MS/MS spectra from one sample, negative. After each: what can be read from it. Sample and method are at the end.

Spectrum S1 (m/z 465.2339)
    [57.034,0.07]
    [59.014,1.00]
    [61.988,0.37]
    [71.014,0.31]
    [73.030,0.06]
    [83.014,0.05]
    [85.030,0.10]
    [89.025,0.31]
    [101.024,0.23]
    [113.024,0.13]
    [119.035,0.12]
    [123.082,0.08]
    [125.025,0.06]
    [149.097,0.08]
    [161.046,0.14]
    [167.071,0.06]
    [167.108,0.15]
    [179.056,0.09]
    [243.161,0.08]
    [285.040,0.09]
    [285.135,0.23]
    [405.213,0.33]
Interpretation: The ion is C21H37O11-. Confidence 1.00. Energy setting: 27.5.
Fragment ions: 57.034 C3H5O- | 59.014 C2H3O2- | 71.014 C3H3O2- | 73.030 C3H5O2- | 83.014 C4H3O2- | 85.030 C4H5O2- | 89.025 C3H5O3- | 101.024 C4H5O3- | 113.024 C5H5O3- | 119.035 C4H7O4- | 123.082 C8H11O- | 125.025 C6H5O3- | 149.097 C10H13O- | 161.046 C6H9O5- | 167.071 C9H11O3- | 167.108 C10H15O2- | 179.056 C6H11O6- | 243.161 C13H23O4- | 285.135 C14H21O6- | 405.213 C19H33O9-

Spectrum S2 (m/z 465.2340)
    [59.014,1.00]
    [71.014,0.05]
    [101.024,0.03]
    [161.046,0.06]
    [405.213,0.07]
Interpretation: The ion is C21H37O11-. Confidence 0.99. Energy setting: 27.5.
Fragment ions: 59.014 C2H3O2- | 71.014 C3H3O2- | 161.046 C6H9O5-

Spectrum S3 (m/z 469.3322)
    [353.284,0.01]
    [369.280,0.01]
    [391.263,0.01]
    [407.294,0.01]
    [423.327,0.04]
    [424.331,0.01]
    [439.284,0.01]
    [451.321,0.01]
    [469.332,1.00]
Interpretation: The ion is C30H45O4-. Confidence 0.98. Energy setting: 27.5.
Fragment ions: 369.280 C25H37O2- | 423.327 C29H43O2- | 469.332 C30H45O4- (precursor)

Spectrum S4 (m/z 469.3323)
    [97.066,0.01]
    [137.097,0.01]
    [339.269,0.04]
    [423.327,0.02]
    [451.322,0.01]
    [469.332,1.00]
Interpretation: The ion is C30H45O4-. Confidence 1.00. Energy setting: 27.5.
Fragment ions: 97.066 C6H9O- | 137.097 C9H13O- | 339.269 C24H35O- | 423.327 C29H43O2- | 451.322 C30H43O3- | 469.332 C30H45O4- (precursor)

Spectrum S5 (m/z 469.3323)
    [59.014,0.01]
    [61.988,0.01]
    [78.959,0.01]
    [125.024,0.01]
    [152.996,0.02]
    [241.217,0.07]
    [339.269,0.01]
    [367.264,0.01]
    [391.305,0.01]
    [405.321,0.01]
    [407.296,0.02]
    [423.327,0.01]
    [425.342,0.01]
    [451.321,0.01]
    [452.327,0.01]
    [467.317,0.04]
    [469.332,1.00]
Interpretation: The ion is C30H45O4-. Confidence 0.99. Energy setting: 27.5.
Fragment ions: 59.014 C2H3O2- | 125.024 C6H5O3- | 241.217 C15H29O2- | 339.269 C24H35O- | 367.264 C25H35O2- | 407.296 C28H39O2- | 423.327 C29H43O2- | 469.332 C30H45O4- (precursor)

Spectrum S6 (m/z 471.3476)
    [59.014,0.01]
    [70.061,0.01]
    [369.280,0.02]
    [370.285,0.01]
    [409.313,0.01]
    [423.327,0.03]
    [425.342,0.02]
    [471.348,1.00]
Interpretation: The ion is C30H47O4-. Likely class: Prenol lipids. Confidence 0.99. Energy setting: 27.5.
Fragment ions: 59.014 C2H3O2- | 369.280 C25H37O2- | 409.313 C28H41O2- | 423.327 C29H43O2- | 471.348 C30H47O4- (precursor)

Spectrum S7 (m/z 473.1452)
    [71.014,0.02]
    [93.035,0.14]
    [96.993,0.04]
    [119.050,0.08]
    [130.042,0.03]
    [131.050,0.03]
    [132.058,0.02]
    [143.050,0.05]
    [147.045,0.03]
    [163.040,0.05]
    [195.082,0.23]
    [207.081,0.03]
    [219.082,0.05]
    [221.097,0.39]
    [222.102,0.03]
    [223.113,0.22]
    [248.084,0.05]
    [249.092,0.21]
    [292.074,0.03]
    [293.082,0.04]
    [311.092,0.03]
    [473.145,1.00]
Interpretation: Ion C24H25O10-, likely [M-H]- of C24H26O10; structure open. Confidence 1.00. Energy setting: 27.5.
Fragment ions: 71.014 C3H3O2- | 93.035 C6H5O- | 96.993 C4HO3- | 119.050 C8H7O- | 131.050 C9H7O- | 143.050 C10H7O- | 147.045 C9H7O2- | 163.040 C9H7O3- | 195.082 C14H11O- | 219.082 C16H11O- | 221.097 C16H13O- | 223.113 C16H15O- | 249.092 C17H13O2- | 293.082 C18H13O4- | 473.145 C24H25O10- (precursor)

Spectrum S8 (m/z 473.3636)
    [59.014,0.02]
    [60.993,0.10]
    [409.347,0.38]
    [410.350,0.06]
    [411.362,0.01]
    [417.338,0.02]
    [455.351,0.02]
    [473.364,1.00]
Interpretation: The ion is C30H49O4-. Likely class: Prenol lipids. Confidence 1.00. Energy setting: 27.5.
Fragment ions: 59.014 C2H3O2- | 60.993 CHO3- | 409.347 C29H45O- | 417.338 C27H45O3- | 473.364 C30H49O4- (precursor)

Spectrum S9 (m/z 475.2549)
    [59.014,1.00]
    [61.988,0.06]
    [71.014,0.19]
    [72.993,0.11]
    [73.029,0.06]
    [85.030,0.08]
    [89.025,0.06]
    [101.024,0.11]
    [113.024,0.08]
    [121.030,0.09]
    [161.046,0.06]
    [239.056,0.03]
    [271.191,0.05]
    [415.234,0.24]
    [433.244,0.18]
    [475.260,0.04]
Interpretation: The ion is C23H39O10-. Confidence 0.99. Energy setting: 27.5.
Fragment ions: 59.014 C2H3O2- | 71.014 C3H3O2- | 72.993 C2HO3- | 73.029 C3H5O2- | 85.030 C4H5O2- | 89.025 C3H5O3- | 101.024 C4H5O3- | 113.024 C5H5O3- | 121.030 C7H5O2- | 161.046 C6H9O5- | 415.234 C21H35O8- | 433.244 C21H37O9- | 475.260 C23H39O10- (precursor)

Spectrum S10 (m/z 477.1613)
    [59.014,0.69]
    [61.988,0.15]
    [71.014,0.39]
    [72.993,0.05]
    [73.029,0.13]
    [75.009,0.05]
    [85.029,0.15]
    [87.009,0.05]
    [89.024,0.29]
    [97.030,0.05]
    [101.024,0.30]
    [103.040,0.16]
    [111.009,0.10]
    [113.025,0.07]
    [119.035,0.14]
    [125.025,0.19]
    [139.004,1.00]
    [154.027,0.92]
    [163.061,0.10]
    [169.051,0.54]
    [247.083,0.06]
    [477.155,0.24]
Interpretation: The ion is C20H29O13-. Confidence 1.00. Energy setting: 27.5.
Fragment ions: 59.014 C2H3O2- | 71.014 C3H3O2- | 72.993 C2HO3- | 73.029 C3H5O2- | 75.009 C2H3O3- | 85.029 C4H5O2- | 87.009 C3H3O3- | 89.024 C3H5O3- | 97.030 C5H5O2- | 101.024 C4H5O3- | 103.040 C4H7O3- | 111.009 C5H3O3- | 113.025 C5H5O3- | 119.035 C4H7O4- | 125.025 C6H5O3- | 154.027 C7H6O4-• | 163.061 C6H11O5- | 169.051 C8H9O4- | 247.083 C10H15O7-

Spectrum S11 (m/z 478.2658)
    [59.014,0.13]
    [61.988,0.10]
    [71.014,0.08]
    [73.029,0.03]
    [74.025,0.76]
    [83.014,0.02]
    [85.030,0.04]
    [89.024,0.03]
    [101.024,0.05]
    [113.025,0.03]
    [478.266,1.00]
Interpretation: Precursor ion composition C22H40NO10-; no structure assigned. Energy setting: 27.5.
Fragment ions: 59.014 C2H3O2- | 71.014 C3H3O2- | 73.029 C3H5O2- | 74.025 C2H4NO2- | 85.030 C4H5O2- | 101.024 C4H5O3- | 478.266 C22H40NO10- (precursor)

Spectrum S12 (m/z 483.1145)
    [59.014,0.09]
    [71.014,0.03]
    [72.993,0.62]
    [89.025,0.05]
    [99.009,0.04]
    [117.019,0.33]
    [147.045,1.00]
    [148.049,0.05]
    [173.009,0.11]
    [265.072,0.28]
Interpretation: Ion C21H23O13-, likely [M-H]- of C21H24O13; structure open. Confidence 0.74. Energy setting: 27.5.
Fragment ions: 59.014 C2H3O2- | 72.993 C2HO3- | 89.025 C3H5O3- | 117.019 C4H5O4- | 147.045 C9H7O2- | 173.009 C6H5O6- | 265.072 C13H13O6-

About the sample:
Study organism: Euonymus alatus
MS platform: Q Exactive
Data set: Reference metabolome of Euonymus alatus, several tissues, redundant spectra removed
